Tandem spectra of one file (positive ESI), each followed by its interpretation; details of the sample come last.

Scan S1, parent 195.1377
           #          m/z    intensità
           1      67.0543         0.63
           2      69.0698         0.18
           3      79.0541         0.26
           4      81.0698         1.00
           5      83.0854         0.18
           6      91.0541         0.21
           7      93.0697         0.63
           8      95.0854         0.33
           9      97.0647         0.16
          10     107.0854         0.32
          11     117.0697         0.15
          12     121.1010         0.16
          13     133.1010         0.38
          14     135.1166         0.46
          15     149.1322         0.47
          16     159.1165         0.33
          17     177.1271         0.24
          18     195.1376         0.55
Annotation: Ion formula C12H19O2+; adduct and structure open. RT = 4.6 min.
Peak assignments: 195.1376: C12H19O2+ precursor; 177.1271: C12H17O+ (H2O lost); 159.1165: C12H15+ (2 H2O lost); 149.1322: C11H17+ (CH2O2 lost); 135.1166: C10H15+ (C2H4O2 lost); 133.1010: C10H13+ (C2H6O2 lost); 117.0697: C9H9+ (C3H10O2 lost); 107.0854: C8H11+ (C4H8O2 lost); 97.0647: C6H9O+ (C6H10O lost); 95.0854: C7H11+ (C5H8O2 lost); 93.0697: C7H9+ (C5H10O2 lost); 91.0541: C7H7+ (C5H12O2 lost); 83.0854: C6H11+ (C6H8O2 lost); 81.0698: C6H9+ (C6H10O2 lost); 79.0541: C6H7+ (C6H12O2 lost); 69.0698: C5H9+ (C7H10O2 lost); 67.0543: C5H7+ (C7H12O2 lost)

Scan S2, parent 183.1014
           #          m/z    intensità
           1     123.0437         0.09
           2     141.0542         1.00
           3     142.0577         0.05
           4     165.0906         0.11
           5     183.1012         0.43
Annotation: Ion C10H15O3+, likely [M+H]+ of C10H14O3; structure open. RT = 4.7 min.
Peak assignments: 183.1012: C10H15O3+ precursor; 165.0906: C10H13O2+ (H2O lost); 141.0542: C7H9O3+ (C3H6 lost); 123.0437: C7H7O2+ (C3H8O lost)
Candidates for C10H14O3 [M+H]+, with the chance of each: CC1CCC2=C(CC(O)CC2=O)O1 (in silico) (6%); CC1CCC2=C(O1)C(O)CCC2=O (in silico) (6%); CC(C)C1CC2=C(OCCO2)C1=O (3%); Phomopone A, CC1CCC2=C(CCC(O)C2=O)O1 (3%); CC1CC(O)C2=C(CCCC2=O)O1 (in silico) (3%); other (79%)

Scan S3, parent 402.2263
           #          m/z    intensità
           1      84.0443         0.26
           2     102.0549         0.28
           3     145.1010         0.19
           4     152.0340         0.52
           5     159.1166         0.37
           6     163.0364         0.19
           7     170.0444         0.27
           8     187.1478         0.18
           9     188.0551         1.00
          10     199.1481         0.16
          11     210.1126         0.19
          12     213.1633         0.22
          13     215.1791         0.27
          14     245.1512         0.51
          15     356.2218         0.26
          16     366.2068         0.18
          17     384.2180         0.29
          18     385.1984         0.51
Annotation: Ion C23H32NO5+, likely [M+H]+ of C23H31NO5; structure open. RT = 4.7 min.
Peak assignments: 366.2068: C23H28NO3+ (2 H2O lost); 356.2218: C22H30NO3+ (CH2O2 lost); 215.1791: C16H23+ (C7H9NO5 lost); 213.1633: C16H21+ (C7H11NO5 lost); 210.1126: C11H16NO3+ (C12H16O2 lost); 199.1481: C15H19+; 188.0551: C7H10NO5+; 187.1478: C14H19+; 170.0444: C7H8NO4+; 159.1166: C12H15+; 152.0340: C7H6NO3+; 145.1010: C11H13+; 102.0549: C4H8NO2+; 84.0443: C4H6NO+

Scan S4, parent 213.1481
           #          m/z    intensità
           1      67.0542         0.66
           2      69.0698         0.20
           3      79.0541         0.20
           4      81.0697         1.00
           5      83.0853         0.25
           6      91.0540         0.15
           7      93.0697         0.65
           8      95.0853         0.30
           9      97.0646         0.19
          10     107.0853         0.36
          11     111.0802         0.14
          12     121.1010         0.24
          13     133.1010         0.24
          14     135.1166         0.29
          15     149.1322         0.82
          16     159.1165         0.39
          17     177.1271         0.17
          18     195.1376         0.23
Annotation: Ion formula C12H21O3+; adduct and structure open. RT = 4.6 min.
Peak assignments: 195.1376: C12H19O2+ (H2O lost); 177.1271: C12H17O+ (2 H2O lost); 159.1165: C12H15+ (3 H2O lost); 149.1322: C11H17+ (CH2O2 + H2O lost); 135.1166: C10H15+ (C2H6O3 lost); 133.1010: C10H13+ (C2H8O3 lost); 111.0802: C7H11O+ (C5H10O2 lost); 107.0853: C8H11+ (C4H10O3 lost); 97.0646: C6H9O+ (C6H12O2 lost); 95.0853: C7H11+ (C5H10O3 lost); 93.0697: C7H9+ (C5H12O3 lost); 91.0540: C7H7+ (C5H14O3 lost); 83.0853: C6H11+ (C6H10O3 lost); 81.0697: C6H9+ (C6H12O3 lost); 79.0541: C6H7+ (C6H14O3 lost); 69.0698: C5H9+ (C7H12O3 lost); 67.0542: C5H7+ (C7H14O3 lost)

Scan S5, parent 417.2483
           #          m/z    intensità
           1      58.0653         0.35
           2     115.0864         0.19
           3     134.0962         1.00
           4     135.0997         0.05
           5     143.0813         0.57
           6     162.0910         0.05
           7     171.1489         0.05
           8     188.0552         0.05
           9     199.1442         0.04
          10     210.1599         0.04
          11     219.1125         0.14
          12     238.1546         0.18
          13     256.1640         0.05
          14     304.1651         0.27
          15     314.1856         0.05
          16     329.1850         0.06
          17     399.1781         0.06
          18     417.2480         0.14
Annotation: Ion C22H33N4O4+, likely [M+H]+ of C22H32N4O4; structure open. RT = 4.6 min.
Peak assignments: 417.2480: C22H33N4O4+ precursor; 329.1850: C19H25N2O3+ (C3H8N2O lost); 314.1856: C18H24N3O2+ (C4H9NO2 lost); 304.1651: C16H22N3O3+ (C6H11NO lost); 238.1546: C12H20N3O2+ (C10H13NO2 lost); 219.1125: C12H15N2O2+ (C10H18N2O2 lost); 210.1599: C11H20N3O+; 199.1442: C10H19N2O2+; 171.1489: C9H19N2O+; 162.0910: C10H12NO+; 143.0813: C6H11N2O2+; 134.0962: C9H12N+; 115.0864: C5H11N2O+; 58.0653: C3H8N+
Candidates for C22H32N4O4 [M+H]+, with the chance of each: CC(C)CC1N=C(O)C(C)N(C)C(=O)CN=C(O)C(Cc2ccccc2)N(C)C1=O (14%); CC(C)CC1NC(=O)C(Cc2ccccc2)N(C)C(=O)CNC(=O)C(C)N(C)C1=O (in silico) (3%); other (83%)

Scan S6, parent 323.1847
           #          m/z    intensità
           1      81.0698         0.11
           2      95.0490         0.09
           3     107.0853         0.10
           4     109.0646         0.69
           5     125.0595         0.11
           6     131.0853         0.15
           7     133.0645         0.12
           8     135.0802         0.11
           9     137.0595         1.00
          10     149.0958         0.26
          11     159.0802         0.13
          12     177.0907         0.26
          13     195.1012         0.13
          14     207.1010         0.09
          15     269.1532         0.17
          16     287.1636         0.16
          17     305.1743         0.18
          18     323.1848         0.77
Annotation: Ion formula C18H27O5+; adduct and structure open. RT = 4.7 min.
Peak assignments: 323.1848: C18H27O5+ precursor; 305.1743: C18H25O4+ (H2O lost); 287.1636: C18H23O3+ (2 H2O lost); 269.1532: C18H21O2+ (3 H2O lost); 207.1010: C12H15O3+ (C6H12O2 lost); 195.1012: C11H15O3+ (C7H12O2 lost); 177.0907: C11H13O2+ (C7H14O3 lost); 159.0802: C11H11O+ (C7H16O4 lost); 149.0958: C10H13O+ (C8H14O4 lost); 137.0595: C8H9O2+ (C10H18O3 lost); 135.0802: C9H11O+ (C9H16O4 lost); 133.0645: C9H9O+ (C9H18O4 lost); 131.0853: C10H11+ (C8H16O5 lost); 125.0595: C7H9O2+ (C11H18O3 lost); 109.0646: C7H9O+; 107.0853: C8H11+; 95.0490: C6H7O+; 81.0698: C6H9+

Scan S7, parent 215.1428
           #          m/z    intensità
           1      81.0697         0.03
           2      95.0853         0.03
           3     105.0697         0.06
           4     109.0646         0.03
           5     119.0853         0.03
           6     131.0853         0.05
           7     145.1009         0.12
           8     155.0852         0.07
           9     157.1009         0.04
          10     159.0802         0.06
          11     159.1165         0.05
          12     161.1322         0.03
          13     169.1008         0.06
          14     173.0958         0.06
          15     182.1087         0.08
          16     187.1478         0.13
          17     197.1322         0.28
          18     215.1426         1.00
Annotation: Ion formula C15H19O+; adduct and structure open. Likely class: Prenol lipids. RT = 4.6 min.
Peak assignments: 215.1426: C15H19O+ precursor; 197.1322: C15H17+ (H2O lost); 187.1478: C14H19+ (CO lost); 182.1087: C14H14+•; 173.0958: C12H13O+ (C3H6 lost); 169.1008: C13H13+ (C2H6O lost); 161.1322: C12H17+ (C3H2O lost); 159.1165: C12H15+ (C3H4O lost); 159.0802: C11H11O+ (C4H8 lost); 157.1009: C12H13+ (C3H6O lost); 155.0852: C12H11+ (C3H8O lost); 145.1009: C11H13+ (C4H6O lost); 131.0853: C10H11+ (C5H8O lost); 119.0853: C9H11+ (C6H8O lost); 109.0646: C7H9O+ (C8H10 lost); 105.0697: C8H9+ (C7H10O lost); 95.0853: C7H11+ (C8H8O lost); 81.0697: C6H9+ (C9H10O lost)

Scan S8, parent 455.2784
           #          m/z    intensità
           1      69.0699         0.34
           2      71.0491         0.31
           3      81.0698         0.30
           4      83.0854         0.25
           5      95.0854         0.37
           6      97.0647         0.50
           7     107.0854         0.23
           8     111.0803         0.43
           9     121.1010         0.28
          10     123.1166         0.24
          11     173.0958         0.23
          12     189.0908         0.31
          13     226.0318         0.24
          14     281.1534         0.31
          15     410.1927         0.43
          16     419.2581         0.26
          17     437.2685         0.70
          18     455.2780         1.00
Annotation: Ion formula C28H39O5+; adduct and structure open. RT = 4.7 min.
Peak assignments: 455.2780: C28H39O5+ precursor; 437.2685: C28H37O4+ (H2O lost); 419.2581: C28H35O3+ (2 H2O lost); 281.1534: C19H21O2+ (C9H18O3 lost); 189.0908: C12H13O2+; 173.0958: C12H13O+; 123.1166: C9H15+; 111.0803: C7H11O+; 107.0854: C8H11+; 97.0647: C6H9O+; 95.0854: C7H11+; 83.0854: C6H11+; 81.0698: C6H9+; 71.0491: C4H7O+; 69.0699: C5H9+

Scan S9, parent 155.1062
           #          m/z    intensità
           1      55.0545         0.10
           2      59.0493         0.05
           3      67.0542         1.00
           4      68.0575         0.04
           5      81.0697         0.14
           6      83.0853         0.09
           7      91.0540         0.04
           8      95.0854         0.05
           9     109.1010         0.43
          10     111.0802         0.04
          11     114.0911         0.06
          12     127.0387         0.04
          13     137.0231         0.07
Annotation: Ion formula C9H15O2+; adduct and structure open. RT = 4.6 min.
Peak assignments: 111.0802: C7H11O+ (C2H4O lost); 109.1010: C8H13+ (CH2O2 lost); 95.0854: C7H11+ (C2H4O2 lost); 91.0540: C7H7+ (C2H8O2 lost); 83.0853: C6H11+ (C3H4O2 lost); 81.0697: C6H9+ (C3H6O2 lost); 67.0542: C5H7+ (C4H8O2 lost); 59.0493: C3H7O+ (C6H8O lost); 55.0545: C4H7+ (C5H8O2 lost)

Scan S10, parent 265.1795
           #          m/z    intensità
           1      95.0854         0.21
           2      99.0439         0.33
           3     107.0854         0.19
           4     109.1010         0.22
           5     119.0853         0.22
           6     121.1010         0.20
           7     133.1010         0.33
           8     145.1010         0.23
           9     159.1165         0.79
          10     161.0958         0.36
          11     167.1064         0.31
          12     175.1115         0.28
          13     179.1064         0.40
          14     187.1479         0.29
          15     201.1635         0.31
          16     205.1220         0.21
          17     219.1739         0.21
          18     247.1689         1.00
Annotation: Ion formula C16H25O3+; adduct and structure open. RT = 4.7 min.
Peak assignments: 247.1689: C16H23O2+ (H2O lost); 219.1739: C15H23O+ (CH2O2 lost); 205.1220: C13H17O2+ (C3H8O lost); 201.1635: C15H21+ (CH2O2 + H2O lost); 187.1479: C14H19+ (C2H6O3 lost); 179.1064: C11H15O2+ (C5H10O lost); 175.1115: C12H15O+ (C4H10O2 lost); 167.1064: C10H15O2+ (C6H10O lost); 161.0958: C11H13O+ (C5H12O2 lost); 159.1165: C12H15+ (C4H10O3 lost); 145.1010: C11H13+ (C5H12O3 lost); 133.1010: C10H13+ (C6H12O3 lost); 119.0853: C9H11+ (C7H14O3 lost); 109.1010: C8H13+ (C8H12O3 lost); 107.0854: C8H11+ (C8H14O3 lost); 99.0439: C5H7O2+ (C11H18O lost); 95.0854: C7H11+ (C9H14O3 lost)

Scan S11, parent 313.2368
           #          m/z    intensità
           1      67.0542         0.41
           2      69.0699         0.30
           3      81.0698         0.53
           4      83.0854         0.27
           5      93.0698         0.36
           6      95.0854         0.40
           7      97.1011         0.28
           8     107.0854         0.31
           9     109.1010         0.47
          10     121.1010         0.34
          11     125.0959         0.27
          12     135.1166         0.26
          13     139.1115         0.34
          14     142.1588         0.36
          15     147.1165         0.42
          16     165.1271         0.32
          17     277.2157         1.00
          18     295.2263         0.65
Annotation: Ion formula C18H33O4+; adduct and structure open. RT = 4.6 min.
Peak assignments: 295.2263: C18H31O3+ (H2O lost); 277.2157: C18H29O2+ (2 H2O lost); 165.1271: C11H17O+ (C7H16O3 lost); 147.1165: C11H15+ (C7H18O4 lost); 139.1115: C9H15O+ (C9H18O3 lost); 135.1166: C10H15+ (C8H18O4 lost); 125.0959: C8H13O+ (C10H20O3 lost); 109.1010: C8H13+; 107.0854: C8H11+; 97.1011: C7H13+; 95.0854: C7H11+; 93.0698: C7H9+; 83.0854: C6H11+; 81.0698: C6H9+; 69.0699: C5H9+; 67.0542: C5H7+

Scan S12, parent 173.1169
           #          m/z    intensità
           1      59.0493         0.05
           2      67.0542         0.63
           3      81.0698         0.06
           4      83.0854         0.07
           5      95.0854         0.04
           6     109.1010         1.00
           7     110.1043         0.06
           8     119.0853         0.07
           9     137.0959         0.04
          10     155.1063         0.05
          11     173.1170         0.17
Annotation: Ion formula C9H17O3+; adduct and structure open. RT = 4.6 min.
Peak assignments: 173.1170: C9H17O3+ precursor; 155.1063: C9H15O2+ (H2O lost); 137.0959: C9H13O+ (2 H2O lost); 119.0853: C9H11+ (3 H2O lost); 109.1010: C8H13+ (CH2O2 + H2O lost); 95.0854: C7H11+ (C2H6O3 lost); 83.0854: C6H11+ (C3H6O3 lost); 81.0698: C6H9+ (C3H8O3 lost); 67.0542: C5H7+ (C4H10O3 lost); 59.0493: C3H7O+ (C6H10O2 lost)

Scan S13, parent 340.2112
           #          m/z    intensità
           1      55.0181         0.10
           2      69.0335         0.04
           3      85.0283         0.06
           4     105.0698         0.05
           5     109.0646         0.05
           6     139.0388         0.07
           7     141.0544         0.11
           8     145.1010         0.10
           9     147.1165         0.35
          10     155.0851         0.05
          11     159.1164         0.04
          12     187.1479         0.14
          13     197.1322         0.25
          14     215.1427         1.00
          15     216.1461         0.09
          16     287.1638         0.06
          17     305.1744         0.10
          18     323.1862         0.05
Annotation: Ion formula C18H30NO5+; adduct and structure open. RT = 4.6 min.
Peak assignments: 305.1744: C18H25O4+ (H2O + NH3 lost); 287.1638: C18H23O3+ (2 H2O + NH3 lost); 215.1427: C15H19O+ (C3H11NO4 lost); 197.1322: C15H17+ (C3H13NO5 lost); 187.1479: C14H19+ (C4H11NO5 lost); 159.1164: C12H15+ (C6H15NO5 lost); 155.0851: C12H11+ (C6H19NO5 lost); 147.1165: C11H15+ (C7H15NO5 lost); 145.1010: C11H13+ (C7H17NO5 lost); 141.0544: C7H9O3+ (C11H21NO2 lost); 139.0388: C7H7O3+; 109.0646: C7H9O+; 105.0698: C8H9+; 85.0283: C4H5O2+; 69.0335: C4H5O+; 55.0181: C3H3O+

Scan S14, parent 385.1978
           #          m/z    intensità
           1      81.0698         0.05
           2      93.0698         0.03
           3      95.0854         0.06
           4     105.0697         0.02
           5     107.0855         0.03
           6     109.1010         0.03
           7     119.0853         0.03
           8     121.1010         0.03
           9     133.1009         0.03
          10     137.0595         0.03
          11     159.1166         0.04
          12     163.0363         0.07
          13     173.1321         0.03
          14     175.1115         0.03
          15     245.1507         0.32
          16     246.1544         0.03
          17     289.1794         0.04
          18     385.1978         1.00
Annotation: Ion C21H30NaO5+, likely [M+Na]+ of C21H30O5; structure open. RT = 4.8 min.
Peak assignments: 385.1978: C21H30NaO5+ precursor; 289.1794: C18H25O3+ (C3H5NaO2 lost); 245.1507: C14H22NaO2+ (C7H8O3 lost); 175.1115: C12H15O+; 173.1321: C13H17+; 163.0363: C7H8NaO3+; 159.1166: C12H15+; 137.0595: C8H9O2+; 133.1009: C10H13+; 119.0853: C9H11+; 109.1010: C8H13+; 107.0855: C8H11+; 105.0697: C8H9+; 95.0854: C7H11+; 93.0698: C7H9+; 81.0698: C6H9+

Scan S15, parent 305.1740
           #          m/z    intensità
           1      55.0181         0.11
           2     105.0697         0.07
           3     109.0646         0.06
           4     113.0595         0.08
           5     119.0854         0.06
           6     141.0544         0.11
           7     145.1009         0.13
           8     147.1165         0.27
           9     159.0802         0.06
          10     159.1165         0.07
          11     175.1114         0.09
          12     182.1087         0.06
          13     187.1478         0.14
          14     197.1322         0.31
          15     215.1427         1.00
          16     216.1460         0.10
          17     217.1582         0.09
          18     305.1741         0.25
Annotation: Ion formula C18H25O4+; adduct and structure open. RT = 4.6 min.
Peak assignments: 305.1741: C18H25O4+ precursor; 217.1582: C15H21O+ (C3H4O3 lost); 215.1427: C15H19O+ (C3H6O3 lost); 197.1322: C15H17+ (C3H8O4 lost); 187.1478: C14H19+ (C4H6O4 lost); 175.1114: C12H15O+ (C6H10O3 lost); 159.1165: C12H15+ (C6H10O4 lost); 159.0802: C11H11O+ (C7H14O3 lost); 147.1165: C11H15+ (C7H10O4 lost); 145.1009: C11H13+ (C7H12O4 lost); 141.0544: C7H9O3+ (C11H16O lost); 119.0854: C9H11+ (C9H14O4 lost); 113.0595: C6H9O2+ (C12H16O2 lost); 109.0646: C7H9O+ (C11H16O3 lost); 105.0697: C8H9+; 55.0181: C3H3O+

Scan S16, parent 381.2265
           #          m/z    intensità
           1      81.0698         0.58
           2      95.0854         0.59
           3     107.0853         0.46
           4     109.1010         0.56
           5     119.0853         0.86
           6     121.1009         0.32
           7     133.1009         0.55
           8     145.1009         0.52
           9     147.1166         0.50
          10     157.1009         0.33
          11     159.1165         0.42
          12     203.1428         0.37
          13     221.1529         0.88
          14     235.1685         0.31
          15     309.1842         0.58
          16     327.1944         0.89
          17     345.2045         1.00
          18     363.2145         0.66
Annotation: Ion formula C21H33O6+; adduct and structure open. Likely class: Prenol lipids. RT = 4.8 min.
Peak assignments: 345.2045: C21H29O4+ (2 H2O lost); 327.1944: C21H27O3+ (3 H2O lost); 309.1842: C21H25O2+ (H8O4 lost); 235.1685: C15H23O2+ (C6H10O4 lost); 221.1529: C14H21O2+ (C7H12O4 lost); 203.1428: C14H19O+ (C7H14O5 lost); 159.1165: C12H15+; 157.1009: C12H13+; 147.1166: C11H15+; 145.1009: C11H13+; 133.1009: C10H13+; 119.0853: C9H11+; 109.1010: C8H13+; 107.0853: C8H11+; 95.0854: C7H11+; 81.0698: C6H9+

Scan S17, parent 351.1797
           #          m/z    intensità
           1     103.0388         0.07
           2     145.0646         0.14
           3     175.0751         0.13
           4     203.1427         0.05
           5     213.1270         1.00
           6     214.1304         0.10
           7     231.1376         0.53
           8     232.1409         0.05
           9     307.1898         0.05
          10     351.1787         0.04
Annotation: Ion C19H27O6+, likely [M+H]+ of C19H26O6; structure open. RT = 4.8 min.
Peak assignments: 351.1787: C19H27O6+ precursor; 307.1898: C18H27O4+ (CO2 lost); 231.1376: C15H19O2+ (C4H8O4 lost); 213.1270: C15H17O+ (C4H10O5 lost); 203.1427: C14H19O+ (C5H8O5 lost); 175.0751: C11H11O2+ (C8H16O4 lost); 145.0646: C10H9O+; 103.0388: C4H7O3+

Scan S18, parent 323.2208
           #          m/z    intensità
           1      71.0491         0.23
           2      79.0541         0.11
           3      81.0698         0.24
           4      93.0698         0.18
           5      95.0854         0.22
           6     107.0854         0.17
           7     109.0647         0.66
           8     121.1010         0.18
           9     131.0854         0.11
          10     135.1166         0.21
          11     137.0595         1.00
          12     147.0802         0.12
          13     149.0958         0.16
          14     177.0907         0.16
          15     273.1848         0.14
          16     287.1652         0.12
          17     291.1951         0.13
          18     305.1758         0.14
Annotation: Ion formula C19H31O4+; adduct and structure open. RT = 4.7 min.
Peak assignments: 291.1951: C18H27O3+ (CH4O lost); 273.1848: C18H25O2+ (CH6O2 lost); 177.0907: C11H13O2+ (C8H18O2 lost); 149.0958: C10H13O+ (C9H18O3 lost); 147.0802: C10H11O+ (C9H20O3 lost); 137.0595: C8H9O2+ (C11H22O2 lost); 135.1166: C10H15+ (C9H16O4 lost); 131.0854: C10H11+ (C9H20O4 lost); 109.0647: C7H9O+; 107.0854: C8H11+; 95.0854: C7H11+; 93.0698: C7H9+; 81.0698: C6H9+; 79.0541: C6H7+; 71.0491: C4H7O+

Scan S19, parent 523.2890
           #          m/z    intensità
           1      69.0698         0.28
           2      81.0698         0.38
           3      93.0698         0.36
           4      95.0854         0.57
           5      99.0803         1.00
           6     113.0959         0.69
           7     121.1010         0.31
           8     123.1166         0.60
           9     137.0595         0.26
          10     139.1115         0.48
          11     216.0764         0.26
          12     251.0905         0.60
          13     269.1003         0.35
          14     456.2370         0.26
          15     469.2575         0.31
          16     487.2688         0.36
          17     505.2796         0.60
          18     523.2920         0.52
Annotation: Ion formula C28H43O9+; adduct and structure open. RT = 4.6 min.
Peak assignments: 523.2920: C28H43O9+ precursor; 505.2796: C28H41O8+ (H2O lost); 487.2688: C28H39O7+ (2 H2O lost); 469.2575: C28H37O6+ (3 H2O lost); 251.0905: C13H15O5+; 139.1115: C9H15O+; 137.0595: C8H9O2+; 123.1166: C9H15+; 113.0959: C7H13O+; 99.0803: C6H11O+; 95.0854: C7H11+; 93.0698: C7H9+; 81.0698: C6H9+; 69.0698: C5H9+

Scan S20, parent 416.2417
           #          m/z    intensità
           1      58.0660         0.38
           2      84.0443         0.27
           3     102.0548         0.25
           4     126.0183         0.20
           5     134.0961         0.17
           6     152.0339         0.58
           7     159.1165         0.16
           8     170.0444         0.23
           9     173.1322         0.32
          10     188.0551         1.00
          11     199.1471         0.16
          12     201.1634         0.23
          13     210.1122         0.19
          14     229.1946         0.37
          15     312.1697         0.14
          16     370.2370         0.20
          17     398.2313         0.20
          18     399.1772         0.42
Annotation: Ion C24H34NO5+, likely [M+H]+ of C24H33NO5; structure open. RT = 4.7 min.
Peak assignments: 398.2313: C24H32NO4+ (H2O lost); 370.2370: C23H32NO3+ (CH2O2 lost); 229.1946: C17H25+ (C7H9NO5 lost); 210.1122: C11H16NO3+; 201.1634: C15H21+; 199.1471: C15H19+; 188.0551: C7H10NO5+; 173.1322: C13H17+; 170.0444: C7H8NO4+; 159.1165: C12H15+; 152.0339: C7H6NO3+; 134.0961: C9H12N+; 126.0183: C5H4NO3+; 102.0548: C4H8NO2+; 84.0443: C4H6NO+; 58.0660: C3H8N+

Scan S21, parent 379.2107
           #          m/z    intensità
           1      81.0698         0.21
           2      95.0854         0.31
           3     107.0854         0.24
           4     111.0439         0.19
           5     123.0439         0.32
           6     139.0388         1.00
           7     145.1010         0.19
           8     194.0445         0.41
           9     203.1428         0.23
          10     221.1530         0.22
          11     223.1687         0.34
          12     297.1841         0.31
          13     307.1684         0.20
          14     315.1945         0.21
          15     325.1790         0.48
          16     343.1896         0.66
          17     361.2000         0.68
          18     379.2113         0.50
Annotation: Ion formula C21H31O6+; adduct and structure open. RT = 4.6 min.
Peak assignments: 379.2113: C21H31O6+ precursor; 361.2000: C21H29O5+ (H2O lost); 343.1896: C21H27O4+ (2 H2O lost); 325.1790: C21H25O3+ (3 H2O lost); 315.1945: C20H27O3+ (CH2O2 + H2O lost); 307.1684: C21H23O2+ (H8O4 lost); 297.1841: C20H25O2+ (CH6O4 lost); 223.1687: C14H23O2+ (C7H8O4 lost); 221.1530: C14H21O2+ (C7H10O4 lost); 203.1428: C14H19O+ (C7H12O5 lost); 145.1010: C11H13+; 139.0388: C7H7O3+; 123.0439: C7H7O2+; 111.0439: C6H7O2+; 107.0854: C8H11+; 95.0854: C7H11+; 81.0698: C6H9+

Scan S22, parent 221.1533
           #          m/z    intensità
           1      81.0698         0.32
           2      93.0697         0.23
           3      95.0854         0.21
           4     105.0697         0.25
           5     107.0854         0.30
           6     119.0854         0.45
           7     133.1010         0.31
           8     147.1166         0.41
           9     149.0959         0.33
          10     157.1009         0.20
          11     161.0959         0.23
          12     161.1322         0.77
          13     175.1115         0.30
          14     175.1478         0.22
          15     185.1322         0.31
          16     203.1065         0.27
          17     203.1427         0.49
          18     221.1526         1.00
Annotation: Ion formula C14H21O2+; adduct and structure open. RT = 4.7 min.
Peak assignments: 221.1526: C14H21O2+ precursor; 203.1427: C14H19O+ (H2O lost); 185.1322: C14H17+ (2 H2O lost); 175.1478: C13H19+ (CH2O2 lost); 175.1115: C12H15O+ (C2H6O lost); 161.1322: C12H17+ (C2H4O2 lost); 161.0959: C11H13O+ (C3H8O lost); 157.1009: C12H13+ (C2H8O2 lost); 149.0959: C10H13O+ (C4H8O lost); 147.1166: C11H15+ (C3H6O2 lost); 133.1010: C10H13+ (C4H8O2 lost); 119.0854: C9H11+ (C5H10O2 lost); 107.0854: C8H11+ (C6H10O2 lost); 105.0697: C8H9+ (C6H12O2 lost); 95.0854: C7H11+ (C7H10O2 lost); 93.0697: C7H9+ (C7H12O2 lost); 81.0698: C6H9+ (C8H12O2 lost)

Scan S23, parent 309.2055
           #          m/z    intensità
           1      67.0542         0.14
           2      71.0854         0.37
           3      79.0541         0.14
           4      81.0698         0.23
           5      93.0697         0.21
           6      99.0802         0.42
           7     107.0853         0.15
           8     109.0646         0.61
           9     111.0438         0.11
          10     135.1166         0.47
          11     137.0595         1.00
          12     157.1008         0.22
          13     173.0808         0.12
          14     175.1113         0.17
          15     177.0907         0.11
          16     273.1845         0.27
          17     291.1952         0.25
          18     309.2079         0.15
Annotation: Ion formula C18H29O4+; adduct and structure open. RT = 4.6 min.
Peak assignments: 309.2079: C18H29O4+ precursor; 291.1952: C18H27O3+ (H2O lost); 273.1845: C18H25O2+ (2 H2O lost); 177.0907: C11H13O2+ (C7H16O2 lost); 175.1113: C12H15O+ (C6H14O3 lost); 173.0808: C8H13O4+ (C10H16 lost); 157.1008: C12H13+ (C6H16O4 lost); 137.0595: C8H9O2+ (C10H20O2 lost); 135.1166: C10H15+ (C8H14O4 lost); 111.0438: C6H7O2+ (C12H22O2 lost); 109.0646: C7H9O+; 107.0853: C8H11+; 99.0802: C6H11O+; 93.0697: C7H9+; 81.0698: C6H9+; 79.0541: C6H7+; 71.0854: C5H11+; 67.0542: C5H7+

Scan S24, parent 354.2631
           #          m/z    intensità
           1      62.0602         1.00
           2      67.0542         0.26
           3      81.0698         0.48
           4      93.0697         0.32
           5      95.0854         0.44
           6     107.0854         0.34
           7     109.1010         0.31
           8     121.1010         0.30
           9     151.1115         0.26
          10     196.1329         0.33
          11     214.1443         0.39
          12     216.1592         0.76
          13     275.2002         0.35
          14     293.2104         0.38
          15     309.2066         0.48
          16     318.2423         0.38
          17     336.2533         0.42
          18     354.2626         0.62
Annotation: Ion formula C20H36NO4+; adduct and structure open. RT = 4.7 min.
Peak assignments: 354.2626: C20H36NO4+ precursor; 336.2533: C20H34NO3+ (H2O lost); 318.2423: C20H32NO2+ (2 H2O lost); 309.2066: C18H29O4+ (C2H7N lost); 293.2104: C18H29O3+ (C2H7NO lost); 275.2002: C18H27O2+ (C2H9NO2 lost); 216.1592: C11H22NO3+ (C9H14O lost); 214.1443: C11H20NO3+ (C9H16O lost); 196.1329: C11H18NO2+ (C9H18O2 lost); 151.1115: C10H15O+; 109.1010: C8H13+; 107.0854: C8H11+; 95.0854: C7H11+; 93.0697: C7H9+; 81.0698: C6H9+; 67.0542: C5H7+; 62.0602: C2H8NO+

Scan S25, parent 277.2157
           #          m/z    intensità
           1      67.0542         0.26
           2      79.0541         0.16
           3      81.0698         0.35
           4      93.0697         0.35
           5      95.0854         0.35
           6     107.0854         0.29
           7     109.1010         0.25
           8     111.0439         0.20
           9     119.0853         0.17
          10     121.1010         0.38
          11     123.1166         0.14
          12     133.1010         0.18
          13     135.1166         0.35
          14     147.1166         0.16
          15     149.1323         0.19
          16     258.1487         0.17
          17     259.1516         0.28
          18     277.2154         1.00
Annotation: Ion formula C18H29O2+; adduct and structure open. Likely class: Fatty Acyls. RT = 4.8 min.
Peak assignments: 277.2154: C18H29O2+ precursor; 149.1323: C11H17+ (C7H12O2 lost); 147.1166: C11H15+ (C7H14O2 lost); 135.1166: C10H15+ (C8H14O2 lost); 133.1010: C10H13+ (C8H16O2 lost); 123.1166: C9H15+ (C9H14O2 lost); 119.0853: C9H11+ (C9H18O2 lost); 111.0439: C6H7O2+ (C12H22 lost); 109.1010: C8H13+ (C10H16O2 lost); 107.0854: C8H11+ (C10H18O2 lost); 95.0854: C7H11+ (C11H18O2 lost); 93.0697: C7H9+ (C11H20O2 lost); 81.0698: C6H9+ (C12H20O2 lost); 79.0541: C6H7+ (C12H22O2 lost); 67.0542: C5H7+

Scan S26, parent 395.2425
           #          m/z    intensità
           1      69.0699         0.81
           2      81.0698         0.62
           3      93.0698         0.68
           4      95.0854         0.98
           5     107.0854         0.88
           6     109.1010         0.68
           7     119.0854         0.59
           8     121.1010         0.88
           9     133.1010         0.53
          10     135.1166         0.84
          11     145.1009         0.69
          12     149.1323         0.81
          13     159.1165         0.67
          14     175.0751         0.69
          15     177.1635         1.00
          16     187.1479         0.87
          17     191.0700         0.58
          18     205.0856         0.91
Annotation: Ion C22H35O6+, likely [M+H]+ of C22H34O6; structure open. RT = 4.7 min.
Peak assignments: 205.0856: C12H13O3+ (C10H22O3 lost); 191.0700: C11H11O3+; 187.1479: C14H19+; 177.1635: C13H21+; 175.0751: C11H11O2+; 159.1165: C12H15+; 149.1323: C11H17+; 145.1009: C11H13+; 135.1166: C10H15+; 133.1010: C10H13+; 119.0854: C9H11+; 109.1010: C8H13+; 107.0854: C8H11+; 95.0854: C7H11+; 93.0698: C7H9+; 81.0698: C6H9+; 69.0699: C5H9+

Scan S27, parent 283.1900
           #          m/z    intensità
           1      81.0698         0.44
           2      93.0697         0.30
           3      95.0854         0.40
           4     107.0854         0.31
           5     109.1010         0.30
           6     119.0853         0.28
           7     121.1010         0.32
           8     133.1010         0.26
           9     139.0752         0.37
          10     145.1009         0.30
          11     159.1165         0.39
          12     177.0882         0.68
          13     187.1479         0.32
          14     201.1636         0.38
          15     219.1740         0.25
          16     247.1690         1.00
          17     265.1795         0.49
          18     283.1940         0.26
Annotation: Ion formula C16H27O4+; adduct and structure open. RT = 4.8 min.
Peak assignments: 265.1795: C16H25O3+ (H2O lost); 247.1690: C16H23O2+ (2 H2O lost); 219.1740: C15H23O+ (CH2O2 + H2O lost); 201.1636: C15H21+ (CH6O4 lost); 187.1479: C14H19+ (C2H8O4 lost); 145.1009: C11H13+ (C5H14O4 lost); 139.0752: C8H11O2+ (C8H16O2 lost); 133.1010: C10H13+ (C6H14O4 lost); 119.0853: C9H11+ (C7H16O4 lost); 109.1010: C8H13+ (C8H14O4 lost); 107.0854: C8H11+ (C8H16O4 lost); 95.0854: C7H11+ (C9H16O4 lost); 93.0697: C7H9+ (C9H18O4 lost); 81.0698: C6H9+

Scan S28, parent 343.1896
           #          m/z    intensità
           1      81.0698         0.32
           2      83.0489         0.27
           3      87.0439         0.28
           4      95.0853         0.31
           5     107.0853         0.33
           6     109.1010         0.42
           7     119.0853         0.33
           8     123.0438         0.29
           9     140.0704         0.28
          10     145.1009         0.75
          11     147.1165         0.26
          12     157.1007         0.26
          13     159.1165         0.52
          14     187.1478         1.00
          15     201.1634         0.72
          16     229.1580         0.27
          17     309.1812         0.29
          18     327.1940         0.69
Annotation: Ion formula C21H27O4+; adduct and structure open. RT = 4.7 min.
Peak assignments: 229.1580: C16H21O+ (C5H6O3 lost); 201.1634: C15H21+ (C6H6O4 lost); 187.1478: C14H19+ (C7H8O4 lost); 159.1165: C12H15+ (C9H12O4 lost); 157.1007: C12H13+ (C9H14O4 lost); 147.1165: C11H15+ (C10H12O4 lost); 145.1009: C11H13+ (C10H14O4 lost); 123.0438: C7H7O2+; 119.0853: C9H11+; 109.1010: C8H13+; 107.0853: C8H11+; 95.0853: C7H11+; 87.0439: C4H7O2+; 83.0489: C5H7O+; 81.0698: C6H9+

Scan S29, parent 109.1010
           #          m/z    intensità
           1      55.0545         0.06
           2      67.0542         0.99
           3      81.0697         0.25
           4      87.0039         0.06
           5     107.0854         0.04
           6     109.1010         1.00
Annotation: Ion formula C8H13+; adduct and structure open. RT = 4.6 min.
Peak assignments: 109.1010: C8H13+ precursor; 81.0697: C6H9+ (C2H4 lost); 67.0542: C5H7+ (C3H6 lost); 55.0545: C4H7+ (C4H6 lost)

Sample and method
Source: Alternaria
MS platform: Q Exactive
Sample: method: C18 reverse phase, positive ESI, Q Exactive; extract: ethyl acetate; material: fungal culture extract; time: 3 weeks
Study: Chemical and Genetic Fungal Diversity
Tags: LCMS, ALTERNARIA
